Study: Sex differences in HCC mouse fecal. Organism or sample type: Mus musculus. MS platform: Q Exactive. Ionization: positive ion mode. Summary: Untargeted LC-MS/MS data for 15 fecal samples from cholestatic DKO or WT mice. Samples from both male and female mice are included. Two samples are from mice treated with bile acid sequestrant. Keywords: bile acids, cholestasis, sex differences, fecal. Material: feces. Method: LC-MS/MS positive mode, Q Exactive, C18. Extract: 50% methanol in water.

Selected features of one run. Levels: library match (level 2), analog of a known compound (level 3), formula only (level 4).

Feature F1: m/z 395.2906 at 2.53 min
79.0545 (8, C6H7+), 81.0702 (10, C6H9+), 93.0699 (8, C7H9+), 95.0858 (6, C7H11+), 109.1013 (7, C8H13+), 121.1016 (13, C9H13+), 147.0805 (8, C10H11O+), 151.0755 (8, C9H11O2+), 163.0759 (7, C10H11O2+), 175.0757 (5, C11H11O2+), 201.0915 (11, C13H13O2+), 215.1066 (8, C14H15O2+), 225.1641 (13), 243.1746 (16), 251.1622 (7), 253.1585 (15), 271.1690 (21), 342.2434 (33, C22H32NO2+ (loss of 2 H2O + NH3)), 359.2692 (52, C22H35N2O2+ (loss of 2 H2O)), 360.2539 (10, C22H34NO3+ (loss of H2O + NH3)), 377.2803 (100, C22H37N2O3+ (loss of H2O)), 395.2914 (42, C22H39N2O4+ (precursor))
-> Ion C22H39N2O4+, likely [M+H]+ of C22H38N2O4; structure open.

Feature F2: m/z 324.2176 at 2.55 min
81.0702 (8, C6H9+), 86.0966 (98, C5H12N+), 91.0543 (24, C7H7+), 93.0700 (11, C7H9+), 105.0701 (31, C8H9+), 109.0648 (7, C7H9O+), 119.0857 (12, C9H11+), 128.1072 (6, C7H14NO+), 131.0857 (31, C10H11+), 132.1021 (70, C6H14NO2+), 133.1013 (100, C10H13+), 147.1171 (42, C11H15+), 149.0963 (15, C10H13O+), 151.0756 (13, C9H11O2+), 151.1120 (39, C10H15O+), 157.1015 (9, C12H13+), 175.1120 (35, C12H15O+), 193.1226 (27, C12H17O2+), 260.2016 (16, C17H26NO+ (loss of CH2O2 + H2O)), 278.2120 (20, C17H28NO2+ (loss of CH2O2)), 306.2069 (14, C18H28NO3+ (loss of H2O)), 324.2169 (15, C18H30NO4+ (precursor))
-> [M+H]+ of C18H29NO4: JA-L-Ile, CCC=CCC1C(=O)CCC1CC(=O)NC(C(=O)O)C(C)CC, or an isomer much like it. Class: Carboxylic acids and derivatives.
Possible structures for C18H29NO4 [M+H]+ (probability): JA-L-Ile, CCC=CCC1C(=O)CCC1CC(=O)NC(C(=O)O)C(C)CC 0.92; CCC=CCC1C(=O)CCC1CC(=O)NC(CC(C)C)C(=O)O 0.03; not listed 0.05

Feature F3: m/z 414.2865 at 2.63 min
95.0854 (3), 107.0859 (3), 157.1011 (4, C12H13+), 159.1170 (5, C12H15+), 169.1009 (4, C13H13+), 171.1172 (4, C13H15+), 185.1327 (3), 217.1226 (3), 243.1378 (5), 251.1797 (40, C19H23+), 251.2037 (3), 269.1584 (3), 269.1902 (27, C19H25O+), 279.2111 (5, C21H27+), 297.2213 (9, C21H29O+), 307.2030 (9), 315.2328 (4, C21H31O2+ (loss of CH9NO4)), 325.2169 (100, C22H29O2+ (loss of H11NO4)), 343.2271 (86, C22H31O3+ (loss of H9NO3)), 361.2383 (31, C22H33O4+ (loss of 2 H2O + NH3)), 379.2480 (4, C22H35O5+ (loss of H2O + NH3)), 396.2449 (4)
-> Ion C22H40NO6+, likely [M+NH4]+ of C22H36O6; structure open. Class: Steroids and steroid derivatives.

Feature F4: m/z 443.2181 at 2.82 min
117.0338 (3, C8H5O+), 137.0601 (3), 145.0286 (26, C9H5O2+), 177.0549 (100, C10H9O3+), 179.0704 (3, C10H11O3+), 248.0659 (8), 250.1444 (15, C14H20NO3+), 267.1708 (42, C14H23N2O3+), 293.1496 (3, C15H21N2O4+), 372.2612 (2), 443.2125 (5)
-> Level 3: related to the [M+H]+ ion of Diferuloyl putrescine, COc1cc(C=CC(=O)NCCCCNC(=O)C=Cc2ccc(O)c(OC)c2)ccc1O, with +H2 (+2.0157 Da). (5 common, 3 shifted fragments) Formula C24H30N2O6, [M+H]+. Reads as two more hydrogens (a reduced form). Treat the relationship as a lead only.

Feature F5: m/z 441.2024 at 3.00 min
117.0337 (3, C8H5O+), 145.0287 (25, C9H5O2+), 177.0549 (100, C10H9O3+ feruloyl acylium), 248.1285 (5, C14H18NO3+ from *CCCCNC(=O)C=Cc1ccc(O)c(OC)c1), 265.1552 (33, C14H21N2O3+ from *NCCCCNC(=O)C=Cc1ccc(O)c(OC)c1), 291.1342 (2, C15H19N2O4+ from *C(=O)NCCCCNC(=O)C=Cc1ccc(O)c(OC)c1), 441.2021 (3, C24H29N2O6+ (precursor))
-> Diferuloyl putrescine, C24H28N2O6, [M+H]+, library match (level 2). SMILES COc1cc(C=CC(=O)NCCCCNC(=O)C=Cc2ccc(O)c(OC)c2)ccc1O. (Phenols)

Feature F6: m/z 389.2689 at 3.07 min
95.0858 (14, C7H11+), 105.0702 (10, C8H9+), 107.0858 (10, C8H11+), 109.1015 (9, C8H13+), 119.0854 (8, C9H11+), 121.1014 (9, C9H13+), 133.1015 (10, C10H13+), 145.1018 (11, C11H13+), 147.1169 (10, C11H15+), 157.1016 (13, C12H13+), 159.1173 (19, C12H15+), 185.1329 (8, C14H17+), 197.1326 (13, C15H17+), 211.1483 (15, C16H19+), 225.1643 (9, C17H21+), 229.0507 (9), 235.1488 (8), 317.2272 (12, C24H29+ (loss of H8O4)), 335.2373 (31, C24H31O+ (loss of 3 H2O)), 353.2480 (100, C24H33O2+ (loss of 2 H2O)), 371.2583 (71, C24H35O3+ (loss of H2O)), 389.2707 (13, C24H37O4+ (precursor))
-> Ion formula C24H37O4+; adduct and structure open. Class: Steroids and steroid derivatives.

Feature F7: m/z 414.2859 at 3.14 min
145.1014 (6, C11H13+), 159.1171 (7, C12H15+), 173.1338 (3), 197.1336 (4, C15H17+), 217.1225 (6, C14H17O2+), 219.1386 (4), 251.1799 (31, C19H23+), 253.1956 (5, C19H25+), 254.2034 (20, C19H26+•), 255.2107 (12, C19H27+), 267.1756 (3), 269.1902 (26, C19H25O+), 279.2115 (9, C21H27+), 287.2000 (7, C19H27O2+), 297.2226 (22, C21H29O+), 307.2064 (8), 315.2320 (13, C21H31O2+ (loss of CH9NO4)), 325.2168 (73, C22H29O2+ (loss of H11NO4)), 333.2437 (4, C21H33O3+ (loss of CH7NO3)), 343.2275 (86, C22H31O3+ (loss of H9NO3)), 361.2380 (100, C22H33O4+ (loss of 2 H2O + NH3)), 379.2489 (7, C22H35O5+ (loss of H2O + NH3))
-> Ion C22H40NO6+, likely [M+NH4]+ of C22H36O6; structure open. Class: Steroids and steroid derivatives.

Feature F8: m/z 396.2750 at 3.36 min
143.0858 (2), 169.1012 (8, C13H13+), 171.1170 (2), 183.1173 (2), 197.1328 (4, C15H17+), 217.1227 (8, C14H17O2+), 243.1383 (31), 251.1798 (100, C19H23+), 257.1541 (6), 269.1544 (5), 269.1905 (17, C19H25O+), 279.2104 (6, C21H27+), 283.1700 (3), 287.2010 (6, C19H27O2+), 297.2217 (12, C21H29O+ (loss of CH9NO4)), 315.2321 (3), 325.2166 (52, C22H29O2+ (loss of H9NO3)), 343.2271 (27, C22H31O3+ (loss of 2 H2O + NH3)), 361.2379 (12, C22H33O4+ (loss of H2O + NH3))
-> Ion C22H38NO5+, likely [M+NH4]+ of C22H34O5; structure open. Class: Steroids and steroid derivatives.
Possible structures for C22H34O5 [M+NH4]+ (probability): CC(C(=O)O)C1CCC2C3C(O)CC4CC(O)CCC4(C)C3CC(=O)C12C 0.15; not listed 0.85

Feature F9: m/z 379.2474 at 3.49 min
107.0857 (9, C8H11+), 145.1012 (9, C11H13+), 157.1016 (7, C12H13+), 159.1171 (7, C12H15+), 169.1019 (11, C13H13+), 171.1172 (13, C13H15+), 197.1325 (10, C15H17+), 239.1797 (7), 243.1387 (7), 251.1797 (43), 253.1956 (20), 255.2113 (7), 269.1907 (7), 269.2266 (16), 279.2114 (32, C21H27+), 297.2216 (78, C21H29O+ (loss of CH6O4)), 307.2059 (7, C22H27O+ (loss of H8O4)), 315.2321 (12, C21H31O2+ (loss of CH2O2 + H2O)), 325.2168 (100, C22H29O2+ (loss of 3 H2O)), 343.2273 (57, C22H31O3+ (loss of 2 H2O)), 361.2375 (38, C22H33O4+ (loss of H2O)), 379.2474 (44, C22H35O5+ (precursor))
-> Level 3: related to the [M+H]+ ion of 3a-7,12-diketo-cholanic-acid, CC(CCC(=O)O)C1CCC2C3C(=O)CC4CC(O)CCC4(C)C3CC(=O)C12C, with -C2H2 (-26.0157 Da). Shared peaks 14, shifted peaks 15. That gives C22H34O5 ([M+H]+). The formula is firmer than the structure.

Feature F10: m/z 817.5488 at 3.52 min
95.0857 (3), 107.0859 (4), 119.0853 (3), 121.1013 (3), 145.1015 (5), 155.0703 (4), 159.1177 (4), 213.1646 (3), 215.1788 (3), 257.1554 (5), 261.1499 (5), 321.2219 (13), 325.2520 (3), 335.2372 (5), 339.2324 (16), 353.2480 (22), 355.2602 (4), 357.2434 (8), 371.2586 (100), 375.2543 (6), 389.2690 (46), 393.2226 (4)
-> Unknown.

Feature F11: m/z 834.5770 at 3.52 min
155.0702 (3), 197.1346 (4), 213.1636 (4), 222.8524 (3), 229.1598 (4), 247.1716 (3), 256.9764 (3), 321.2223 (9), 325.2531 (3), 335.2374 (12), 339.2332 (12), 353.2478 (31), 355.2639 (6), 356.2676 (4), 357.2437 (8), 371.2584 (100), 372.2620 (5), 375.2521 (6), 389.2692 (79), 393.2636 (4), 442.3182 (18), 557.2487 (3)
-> No annotation.

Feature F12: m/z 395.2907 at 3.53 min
81.0702 (10, C6H9+), 87.0919 (61, C4H11N2+), 88.0759 (17, C4H10NO+), 95.0856 (4, C7H11+), 109.1016 (4, C8H13+), 147.0807 (11, C10H11O+), 151.0757 (6, C9H11O2+), 161.0966 (5, C11H13O+), 163.0755 (10, C10H11O2+), 175.0756 (6, C11H11O2+), 175.1121 (6, C12H15O+), 180.1018 (5, C10H14NO2+), 227.1794 (8), 245.1903 (17, C17H25O+), 247.2065 (5, C17H27O+), 255.1747 (8), 273.1852 (10), 330.2434 (42, C21H32NO2+ (loss of CH7NO2)), 359.2700 (70, C22H35N2O2+ (loss of 2 H2O)), 360.2537 (15, C22H34NO3+ (loss of H2O + NH3)), 377.2806 (100, C22H37N2O3+ (loss of H2O)), 395.2913 (40, C22H39N2O4+ (precursor))
-> Ion C22H39N2O4+, likely [M+H]+ of C22H38N2O4; structure open.

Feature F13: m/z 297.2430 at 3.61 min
79.0549 (9, C6H7+), 81.0702 (54, C6H9+), 83.0860 (8, C6H11+), 93.0700 (15, C7H9+), 95.0857 (56, C7H11+), 97.1017 (10, C7H13+), 107.0861 (11, C8H11+), 109.1013 (34, C8H13+), 119.0861 (8, C9H11+), 121.1011 (19, C9H13+), 123.1170 (18, C9H15+), 135.1167 (17, C10H15+), 137.1331 (9, C10H17+), 147.1175 (13, C11H15+), 149.1339 (8), 161.1333 (9, C12H17+), 173.1328 (8), 232.9289 (10), 243.2121 (17, C18H27+ (loss of 3 H2O)), 261.2220 (40, C18H29O+ (loss of 2 H2O)), 279.2324 (100, C18H31O2+ (loss of H2O)), 297.2422 (16, C18H33O3+ (precursor))
-> Ion formula C18H33O3+; adduct and structure open.

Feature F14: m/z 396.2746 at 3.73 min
137.0600 (3), 143.0856 (3), 145.1016 (4, C11H13+), 157.1016 (3), 159.1169 (4), 217.1221 (4, C14H17O2+), 243.1391 (3), 249.1635 (2), 251.1797 (17, C19H23+), 255.1742 (4), 267.1738 (5, C19H23O+), 269.1904 (100, C19H25O+), 279.2113 (4), 289.2188 (2), 297.2213 (21, C21H29O+ (loss of CH9NO4)), 297.2511 (2), 307.2066 (5, C22H27O+ (loss of H11NO4)), 325.2167 (40, C22H29O2+ (loss of H9NO3)), 335.2214 (2), 343.2273 (82, C22H31O3+ (loss of 2 H2O + NH3)), 361.2384 (23, C22H33O4+ (loss of H2O + NH3)), 396.2738 (23, C22H38NO5+ (precursor))
-> Ion C22H38NO5+, likely [M+NH4]+ of C22H34O5; structure open. Class: Steroids and steroid derivatives.
Possible structures for C22H34O5 [M+NH4]+ (probability): CC(C(=O)O)C1CCC2C3C(O)CC4CC(=O)CCC4(C)C3CC(O)C12C (in silico) 0.14; CC(C(=O)O)C1CCC2C3C(=O)CC4CC(O)CCC4(C)C3C(O)CC12C 0.12; not listed 0.74

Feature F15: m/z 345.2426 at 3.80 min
107.0857 (4, C8H11+), 133.1014 (3, C10H13+), 143.0857 (6), 145.1014 (9, C11H13+), 147.1171 (4, C11H15+), 157.1016 (5, C12H13+), 159.1171 (10, C12H15+), 171.1171 (9, C13H15+), 185.1328 (4, C14H17+), 213.1639 (3, C16H21+), 217.1227 (7, C14H17O2+), 231.1385 (3), 239.1797 (4), 245.1541 (5, C16H21O2+), 251.1799 (5), 253.1955 (73, C19H25+ (loss of C3H8O3)), 254.2034 (7), 271.2060 (4, C19H27O+ (loss of C3H6O2)), 281.2268 (6), 309.2218 (8, C22H29O+ (loss of 2 H2O)), 327.2324 (100, C22H31O2+ (loss of H2O)), 345.2430 (13, C22H33O3+ (precursor))
-> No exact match. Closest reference: androstanedione, CC12CCC3C(CCC4CC(=O)CCC43C)C1CCC2=O ([M+H]+ 289.2162), shifted by +56.0262 (+C3H4O). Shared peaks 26, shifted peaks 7. That gives C22H32O3 ([M+H]+). Treat the relationship as a lead only.

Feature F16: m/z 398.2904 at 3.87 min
145.1013 (3), 147.1171 (2), 159.1171 (4, C12H15+), 171.1171 (2), 217.1230 (2), 245.1542 (2), 253.1955 (36, C19H25+), 254.2030 (2), 281.2270 (3), 309.2216 (5, C22H29O+ (loss of H11NO4)), 327.2325 (100, C22H31O2+ (loss of H9NO3)), 345.2430 (35, C22H33O3+ (loss of 2 H2O + NH3)), 363.2535 (5, C22H35O4+ (loss of H2O + NH3))
-> Ion C22H40NO5+, likely [M+NH4]+ of C22H36O5; structure open. Class: Steroids and steroid derivatives.
Possible structures for C22H36O5 [M+NH4]+ (probability): Bisnorcholic acid, CC(C(=O)O)C1CCC2C3C(O)CC4CC(O)CCC4(C)C3CC(O)C12C 0.40; Dinoravicholic acid, CC(C(=O)O)C1C(O)CC2C3C(O)CC4CC(O)CCC4(C)C3CCC21C 0.08; Dinorhyocholic acid, CC(C(=O)O)C1CCC2C3C(O)C(O)C4CC(O)CCC4(C)C3CCC12C 0.05; not listed 0.47

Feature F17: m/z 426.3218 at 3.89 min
107.0856 (4, C8H11+), 119.0857 (5, C9H11+), 133.1015 (4, C10H13+), 145.1014 (6, C11H13+), 147.1171 (7, C11H15+), 159.1171 (7, C12H15+), 161.1328 (9, C12H17+), 173.1330 (3, C13H17+), 175.1488 (3, C13H19+), 199.1485 (4, C15H19+), 207.1385 (3, C13H19O2+), 211.1488 (6, C16H19+), 213.1641 (8, C16H21+), 229.1590 (4), 245.1542 (4), 247.1697 (10), 259.1697 (4), 261.1851 (4), 319.2421 (7), 337.2531 (23, C24H33O+ (loss of H11NO4)), 355.2638 (100, C24H35O2+ (loss of H9NO3)), 373.2743 (78, C24H37O3+ (loss of 2 H2O + NH3))
-> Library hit: cholic acid; C24H40O5; [M+NH4]+; CC(CCC(=O)O)C1CCC2C3C(O)CC4CC(O)CCC4(C)C3CC(O)C12C. Compound class: Lipids and lipid-like molecules > Steroids and steroid derivatives.

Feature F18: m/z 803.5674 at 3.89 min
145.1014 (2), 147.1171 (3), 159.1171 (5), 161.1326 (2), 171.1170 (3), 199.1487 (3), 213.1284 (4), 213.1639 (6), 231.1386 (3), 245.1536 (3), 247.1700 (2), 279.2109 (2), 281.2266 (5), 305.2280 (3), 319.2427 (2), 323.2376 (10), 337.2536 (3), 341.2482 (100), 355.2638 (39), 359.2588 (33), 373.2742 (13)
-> Not annotated.

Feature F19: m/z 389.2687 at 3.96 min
95.0856 (11, C7H11+), 133.1014 (7, C10H13+), 145.1013 (9, C11H13+), 157.1013 (9, C12H13+), 185.1328 (8, C14H17+), 197.1328 (9, C15H17+), 199.1482 (9, C15H19+), 209.1328 (12, C16H17+), 211.1484 (9, C16H19+), 225.1639 (9, C17H21+), 227.1432 (13, C16H19O+), 235.1484 (19), 245.1540 (18, C16H21O2+), 253.1591 (18), 271.1699 (21, C18H23O2+), 297.1852 (9), 311.2014 (7, C21H27O2+ (loss of C3H10O2)), 317.2268 (32, C24H29+ (loss of H8O4)), 335.2374 (78, C24H31O+ (loss of 3 H2O)), 353.2479 (100, C24H33O2+ (loss of 2 H2O)), 371.2587 (42, C24H35O3+ (loss of H2O)), 389.2690 (16, C24H37O4+ (precursor))
-> Ion formula C24H37O4+; adduct and structure open. Class: Steroids and steroid derivatives.

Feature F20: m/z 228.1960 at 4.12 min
81.0702 (39, C6H9+), 83.0858 (30, C6H11+), 93.0702 (12, C7H9+), 95.0857 (100, C7H11+), 97.0650 (10, C6H9O+), 97.1014 (22, C7H13+), 109.1013 (61, C8H13+), 111.0808 (11, C7H11O+), 119.0857 (18, C9H11+), 123.1172 (8, C9H15+), 133.1012 (19, C10H13+ (loss of C3H13NO2)), 135.1170 (8, C10H15+ (loss of C3H11NO2)), 137.0963 (7), 147.1167 (12, C11H15+ (loss of C2H11NO2)), 149.1327 (8, C11H17+ (loss of C2H9NO2)), 151.1482 (12, C11H19+ (loss of C2H7NO2)), 175.1484 (78, C13H19+ (loss of 2 H2O + NH3)), 184.0998 (7), 185.1032 (23), 193.1590 (36, C13H21O+ (loss of H2O + NH3)), 211.1698 (12, C13H23O2+ (loss of NH3)), 228.1961 (18, C13H26NO2+ (precursor))
-> Ion formula C13H26NO2+; adduct and structure open. Class: Fatty Acyls.

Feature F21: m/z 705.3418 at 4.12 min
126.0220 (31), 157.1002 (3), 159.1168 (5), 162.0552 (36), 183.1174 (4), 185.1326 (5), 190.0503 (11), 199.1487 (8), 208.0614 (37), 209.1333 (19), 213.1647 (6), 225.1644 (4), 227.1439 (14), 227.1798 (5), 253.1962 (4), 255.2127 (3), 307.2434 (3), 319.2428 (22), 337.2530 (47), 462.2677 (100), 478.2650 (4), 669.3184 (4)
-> Unknown.

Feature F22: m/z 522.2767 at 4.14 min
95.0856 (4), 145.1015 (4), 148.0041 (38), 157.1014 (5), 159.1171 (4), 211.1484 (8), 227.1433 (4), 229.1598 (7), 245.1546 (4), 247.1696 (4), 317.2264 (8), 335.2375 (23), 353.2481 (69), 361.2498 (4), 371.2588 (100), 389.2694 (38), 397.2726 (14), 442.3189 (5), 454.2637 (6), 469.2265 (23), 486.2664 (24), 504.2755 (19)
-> Unknown.

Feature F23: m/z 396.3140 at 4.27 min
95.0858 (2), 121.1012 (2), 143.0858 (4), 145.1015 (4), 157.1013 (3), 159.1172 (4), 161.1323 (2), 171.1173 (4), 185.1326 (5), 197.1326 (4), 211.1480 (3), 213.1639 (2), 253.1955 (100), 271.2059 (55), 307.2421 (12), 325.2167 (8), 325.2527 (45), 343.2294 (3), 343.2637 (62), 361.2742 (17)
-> Not annotated.

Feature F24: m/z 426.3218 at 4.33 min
81.0705 (3, C6H9+), 95.0861 (4, C7H11+), 105.0706 (3, C8H9+), 109.1018 (4, C8H13+), 133.1017 (4, C10H13+), 135.1174 (3), 145.1022 (4, C11H13+), 147.1170 (7, C11H15+), 149.1333 (4), 159.1180 (3, C12H15+), 161.1334 (4, C12H17+), 175.1492 (4), 199.1496 (4), 213.1638 (7, C16H21+), 215.1793 (5, C16H23+), 241.1960 (4), 245.1544 (5), 309.2585 (3), 319.2419 (7), 337.2535 (11, C24H33O+ (loss of H11NO4)), 355.2638 (100, C24H35O2+ (loss of H9NO3)), 373.2744 (67, C24H37O3+ (loss of 2 H2O + NH3))
-> [M+NH4]+, C24H40O5, CC(CCC(=O)O)C1CCC2C3C(O)CC4CC(O)CCC4(C)C3CC(O)C12C, cholic acid [level 2]. Belongs to Steroids and steroid derivatives.

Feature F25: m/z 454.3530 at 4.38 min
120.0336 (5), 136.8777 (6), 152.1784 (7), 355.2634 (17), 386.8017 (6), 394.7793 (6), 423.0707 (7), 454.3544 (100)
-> No annotation.
